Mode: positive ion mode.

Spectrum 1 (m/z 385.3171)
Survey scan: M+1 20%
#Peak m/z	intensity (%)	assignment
385.3172	100	precursor
368.2908	15	C20H38N3O3+ (loss of NH3)
367.3077	2	C20H39N4O2+ (loss of H2O)
326.2687	9	C19H36NO3+ (loss of CH5N3)
325.2856	2	C19H37N2O2+ (loss of CH4N2O)
322.2883	1
228.2327	1	C14H30NO+
175.1189	13	C6H15N4O2+
158.0924	17	C6H12N3O2+
157.1083	1	C6H13N4O+
130.0976	1	C5H12N3O+
116.0705	6	C5H10NO2+
115.0867	5	C5H11N2O+
114.1023	1	C5H12N3+
113.0705	2	C5H9N2O+
112.0869	4	C5H10N3+
72.0805	1	C4H10N+
70.0652	4	C4H8N+
60.0556	1
57.0700	1	C4H9+
ID: [M+H]+ of C14:0 N-Acyl Arginine (C20H40N4O3); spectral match. C(CCCC)CCCCCCCCC(=O)NC(CCCN=C(N)N)C(=O)O Branching and double-bond position are not determined by this spectrum. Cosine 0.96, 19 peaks. Eluted at 289 s. Collision energy 30.

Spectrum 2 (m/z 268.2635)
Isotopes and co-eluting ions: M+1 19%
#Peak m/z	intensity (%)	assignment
268.2635	100	precursor
193.9599	1
100.0758	8	C5H10NO+
86.0599	2	C4H8NO+
70.0652	1	C4H8N+
52.9930	1
ID: The ion is C17H34NO+. Confidence 0.98. Eluted at 292 s. Collision energy 30.

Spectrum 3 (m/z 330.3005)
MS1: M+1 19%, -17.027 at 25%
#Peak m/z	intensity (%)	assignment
330.3014	100	precursor
312.2901	2
284.2589	5	C17H34NO2+ (loss of C2H6O)
270.3167	1
270.2791	34	C17H36NO+ (loss of C2H4O2)
244.2637	4	C15H34NO+ (loss of C4H6O2)
148.0972	5	C6H14NO3+
88.0756	16	C4H10NO+
87.0441	59	C4H7O2+
73.0285	5	C3H5O2+
71.0855	2	C5H11+
57.0699	2	C4H9+
ID: The ion is C19H40NO3+. Confidence 0.98. Eluted at 294 s. Collision energy 30.
Structure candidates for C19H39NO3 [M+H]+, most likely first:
- CCCCCCCCCCCCCN(CCO)CCOC(C)=O (in silico) (14%)
- none of these (86%)

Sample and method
Sample origin: Lacticaseibacillus casei
MS platform: Thermo Orbitrap Exploris 120
Method: positive ion mode, reversed phase
Dose: 1.5 mM
Time: 2 hours
Material: bacterial cells
Genotype: wild type
Medium: MRS
Treatment: hydrogen peroxide oxidative stress
Dataset: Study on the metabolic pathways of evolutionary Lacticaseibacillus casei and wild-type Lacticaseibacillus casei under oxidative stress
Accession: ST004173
